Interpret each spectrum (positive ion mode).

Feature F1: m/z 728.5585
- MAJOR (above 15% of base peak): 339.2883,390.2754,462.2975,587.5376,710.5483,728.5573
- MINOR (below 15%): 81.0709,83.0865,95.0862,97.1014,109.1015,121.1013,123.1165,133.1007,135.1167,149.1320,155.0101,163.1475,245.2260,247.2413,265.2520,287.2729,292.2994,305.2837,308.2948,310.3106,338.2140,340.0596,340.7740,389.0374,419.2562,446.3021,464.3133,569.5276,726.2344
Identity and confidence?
The ion is C41H79NO7P+. Confidence 1.00. It comes off at 433 s.
Assigned peaks: 247.2413 C18H31+; 265.2520 C18H33O+; 292.2994 C20H38N+; 305.2837 C21H37O+; 308.2948 C20H38NO+; 339.2883 C21H39O3+; 390.2754 C20H41NO4P+; 462.2975 C23H45NO6P+; 464.3133 C23H47NO6P+; 587.5376 C39H71O3+; 710.5483 C41H77NO6P+ loss of H2O; 728.5573 precursor

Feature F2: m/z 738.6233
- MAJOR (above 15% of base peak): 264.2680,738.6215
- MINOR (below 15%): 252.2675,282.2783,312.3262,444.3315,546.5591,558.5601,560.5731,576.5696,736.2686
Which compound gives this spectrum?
The ion is C44H84NO7+. Confidence 0.98. It comes off at 440 s.
Assigned peaks: 252.2675 C17H34N+; 264.2680 C18H34N+; 282.2783 C18H36NO+; 312.3262 C20H42NO+; 546.5591 C37H72NO+; 558.5601 C38H72NO+; 560.5731 C38H74NO+; 576.5696 C38H74NO2+; 738.6215 precursor

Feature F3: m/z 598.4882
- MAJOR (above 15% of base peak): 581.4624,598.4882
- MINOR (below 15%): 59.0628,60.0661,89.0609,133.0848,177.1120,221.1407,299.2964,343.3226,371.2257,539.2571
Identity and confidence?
Likely formula C31H64O9 ([M+NH4]+, ion C31H68NO9+). Likely class: Organooxygen compounds. Confidence 0.98. It comes off at 174 s.
Assigned peaks: 371.2257 C16H35O9+; 581.4624 C31H65O9+ loss of NH3; 598.4882 precursor
Structure candidates for C31H64O9 [M+NH4]+, most likely first: CCCCCCCCCCCCCCCOCCOCCOCCOCCOCCOCCOCCOCCO (0.49); CC(C)CCCC(C)CCCC(C)CCOCCOCCOCCOCCOCCOCCOCCOCCO (0.05); none of these (0.46)

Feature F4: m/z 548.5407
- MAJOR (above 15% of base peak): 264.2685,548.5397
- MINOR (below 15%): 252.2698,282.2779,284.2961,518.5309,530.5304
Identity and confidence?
The ion is C36H70NO2+. Likely class: Sphingolipids. Confidence 1.00. It comes off at 445 s.
Assigned peaks: 252.2698 C17H34N+; 264.2685 C18H34N+; 282.2779 C18H36NO+; 530.5304 C36H68NO+ loss of H2O; 548.5397 precursor

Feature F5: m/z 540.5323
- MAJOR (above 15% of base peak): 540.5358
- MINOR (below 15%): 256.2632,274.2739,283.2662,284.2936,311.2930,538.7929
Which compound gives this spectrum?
The ion is C34H70NO3+. Confidence 0.99. It comes off at 488 s.
Assigned peaks: 256.2632 C16H34NO+; 274.2739 C16H36NO2+; 284.2936 C18H38NO+; 311.2930 C20H39O2+; 540.5358 precursor

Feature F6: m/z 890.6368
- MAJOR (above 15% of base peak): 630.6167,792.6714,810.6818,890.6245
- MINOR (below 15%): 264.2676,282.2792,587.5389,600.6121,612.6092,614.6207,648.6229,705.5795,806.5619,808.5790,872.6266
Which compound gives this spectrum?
The ion is C48H92NO11S+. Likely class: Sphingolipids. Confidence 1.00. It comes off at 409 s.
Assigned peaks: 264.2676 C18H34N+; 630.6167 C42H80NO2+; 792.6714 C48H90NO7+ loss of H2O4S; 810.6818 C48H92NO8+ loss of SO3

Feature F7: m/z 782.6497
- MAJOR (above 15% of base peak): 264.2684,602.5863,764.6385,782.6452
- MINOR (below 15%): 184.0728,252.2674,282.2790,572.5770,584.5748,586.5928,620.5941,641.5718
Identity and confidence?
The ion is C46H88NO8+. Likely class: Sphingolipids. Confidence 1.00. It comes off at 443 s.
Assigned peaks: 264.2684 C18H34N+; 584.5748 C40H74NO+; 602.5863 C40H76NO2+; 620.5941 C40H78NO3+; 764.6385 C46H86NO7+ loss of H2O; 782.6452 precursor

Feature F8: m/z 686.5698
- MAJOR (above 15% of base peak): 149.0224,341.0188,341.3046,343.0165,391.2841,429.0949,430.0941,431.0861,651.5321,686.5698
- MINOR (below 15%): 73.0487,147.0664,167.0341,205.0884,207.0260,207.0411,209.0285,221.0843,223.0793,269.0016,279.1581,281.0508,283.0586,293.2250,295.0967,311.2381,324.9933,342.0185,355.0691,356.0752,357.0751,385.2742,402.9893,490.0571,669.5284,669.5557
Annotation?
Level 4: C43H76NO5+. It comes off at 482 s.
Assigned peaks: 149.0224 C8H5O3+; 167.0341 C8H7O4+; 221.0843 C15H11NO+•; 279.1581 C16H23O4+; 293.2250 C22H29+; 311.2381 C22H31O+; 341.3046 C21H41O3+; 385.2742 C25H37O3+; 391.2841 C24H39O4+; 651.5321 C43H71O4+ loss of H2O + NH3; 686.5698 precursor

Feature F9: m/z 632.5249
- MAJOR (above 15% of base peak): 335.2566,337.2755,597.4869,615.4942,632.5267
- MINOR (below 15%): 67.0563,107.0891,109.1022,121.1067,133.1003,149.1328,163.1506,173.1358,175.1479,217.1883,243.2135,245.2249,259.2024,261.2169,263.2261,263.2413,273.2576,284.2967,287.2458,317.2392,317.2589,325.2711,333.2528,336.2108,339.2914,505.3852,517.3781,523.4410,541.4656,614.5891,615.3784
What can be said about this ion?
The ion is C39H70NO5+. Likely class: Glycerolipids. Confidence 1.00. It comes off at 414 s.
Assigned peaks: 335.2566 C21H35O3+; 597.4869 C39H65O4+ loss of H2O + NH3; 615.4942 C39H67O5+ loss of NH3; 632.5267 precursor

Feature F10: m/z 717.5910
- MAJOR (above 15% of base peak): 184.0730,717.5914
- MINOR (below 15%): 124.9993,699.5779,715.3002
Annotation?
Lipid SM 35:1;O2 (C40H81N2O6P, [M+H]+); chains and positions are not fixed. Confidence 0.98. It comes off at 346 s.
Assigned peaks: 184.0730 C5H15NO4P+; 699.5779 C40H80N2O5P+ loss of H2O; 717.5914 precursor

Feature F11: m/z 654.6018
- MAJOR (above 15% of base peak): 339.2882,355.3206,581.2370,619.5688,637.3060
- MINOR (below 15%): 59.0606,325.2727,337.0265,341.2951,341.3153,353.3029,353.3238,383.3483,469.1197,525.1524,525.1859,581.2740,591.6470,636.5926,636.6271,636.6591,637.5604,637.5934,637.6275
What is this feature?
diacylglycerol; DG 18:1_19:0; C40H76O5; [M+NH4]+. It comes off at 523 s.
Assigned peaks: 325.2727 C20H37O3+; 339.2882 C21H39O3+; 353.3029 C22H41O3+; 355.3206 C22H43O3+; 619.5688 C40H75O4+ loss of H2O + NH3

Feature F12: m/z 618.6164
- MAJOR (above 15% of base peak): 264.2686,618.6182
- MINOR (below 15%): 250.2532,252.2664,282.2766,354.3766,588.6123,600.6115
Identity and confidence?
Level 3: Cer 18:1;O2/23:0 | C41H81NO3 | [M+H-H2O]+. Double-bond positions are not determined. It comes off at 522 s.
Assigned peaks: 250.2532 C17H32N+; 264.2686 C18H34N+; 618.6182 precursor

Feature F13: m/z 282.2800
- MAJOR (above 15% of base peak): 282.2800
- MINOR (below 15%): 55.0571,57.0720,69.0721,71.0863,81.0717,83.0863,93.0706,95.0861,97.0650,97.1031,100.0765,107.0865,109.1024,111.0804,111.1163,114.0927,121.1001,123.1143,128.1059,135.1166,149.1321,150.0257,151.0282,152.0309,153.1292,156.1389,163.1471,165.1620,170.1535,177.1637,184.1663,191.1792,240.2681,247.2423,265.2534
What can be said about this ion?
The ion is C18H36NO+. Likely class: Fatty Acyls. Confidence 0.99. It comes off at 162 s.
Assigned peaks: 71.0863 C5H11+; 83.0863 C6H11+; 93.0706 C7H9+; 95.0861 C7H11+; 97.0650 C6H9O+; 100.0765 C5H10NO+; 111.0804 C7H11O+; 111.1163 C8H15+; 121.1001 C9H13+; 128.1059 C7H14NO+; 135.1166 C10H15+; 149.1321 C11H17+; 156.1389 C9H18NO+; 170.1535 C10H20NO+; 240.2681 C16H34N+ loss of C2H2O; 247.2423 C18H31+ loss of H2O + NH3; 265.2534 C18H33O+ loss of NH3; 282.2800 precursor

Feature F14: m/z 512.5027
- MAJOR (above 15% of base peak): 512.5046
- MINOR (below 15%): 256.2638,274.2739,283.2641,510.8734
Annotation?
The ion is C32H66NO3+. Confidence 1.00. It comes off at 453 s.
Assigned peaks: 256.2638 C16H34NO+; 274.2739 C16H36NO2+; 283.2641 C18H35O2+; 512.5046 precursor

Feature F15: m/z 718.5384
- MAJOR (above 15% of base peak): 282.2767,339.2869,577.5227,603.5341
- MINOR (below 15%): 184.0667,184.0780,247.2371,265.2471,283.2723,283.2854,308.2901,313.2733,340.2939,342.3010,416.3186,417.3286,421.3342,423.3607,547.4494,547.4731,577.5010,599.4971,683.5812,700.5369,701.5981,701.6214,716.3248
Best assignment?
phosphatidylethanolamine; PE 34:1; C39H76NO8P; [M+H]+. Only the total of carbons and double bonds is known. It comes off at 512 s.
Assigned peaks: 313.2733 C19H37O3+; 339.2869 C21H39O3+; 342.3010 C20H40NO3+; 547.4731 C35H63O4+

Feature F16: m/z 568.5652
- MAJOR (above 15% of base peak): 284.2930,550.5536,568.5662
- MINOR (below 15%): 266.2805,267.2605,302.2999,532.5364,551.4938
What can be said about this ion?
Likely formula C36H73NO3 ([M+H]+, ion C36H74NO3+). Likely class: Sphingolipids. Confidence 0.99. It comes off at 458 s.
Assigned peaks: 284.2930 C18H38NO+; 550.5536 C36H72NO2+ loss of H2O; 568.5662 precursor

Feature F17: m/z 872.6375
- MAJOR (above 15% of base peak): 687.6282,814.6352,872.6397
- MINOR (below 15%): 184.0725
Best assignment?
The ion is C48H91NO10P+. Confidence 1.00. It comes off at 450 s.
Assigned peaks: 687.6282 C45H83O4+; 872.6397 precursor

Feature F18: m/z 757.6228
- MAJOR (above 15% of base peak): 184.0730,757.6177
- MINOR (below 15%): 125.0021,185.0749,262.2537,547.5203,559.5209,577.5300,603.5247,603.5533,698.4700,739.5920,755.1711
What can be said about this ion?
Level 3: SM 38:2;O2 | C43H85N2O6P | [M+H]+. It comes off at 387 s.
Assigned peaks: 184.0730 C5H15NO4P+; 603.5247 C34H72N2O4P+; 757.6177 precursor

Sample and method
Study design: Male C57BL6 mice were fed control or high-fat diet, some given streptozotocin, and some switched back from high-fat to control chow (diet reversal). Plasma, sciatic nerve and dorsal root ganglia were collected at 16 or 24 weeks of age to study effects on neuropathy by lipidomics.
Run type: pooled QC
Title: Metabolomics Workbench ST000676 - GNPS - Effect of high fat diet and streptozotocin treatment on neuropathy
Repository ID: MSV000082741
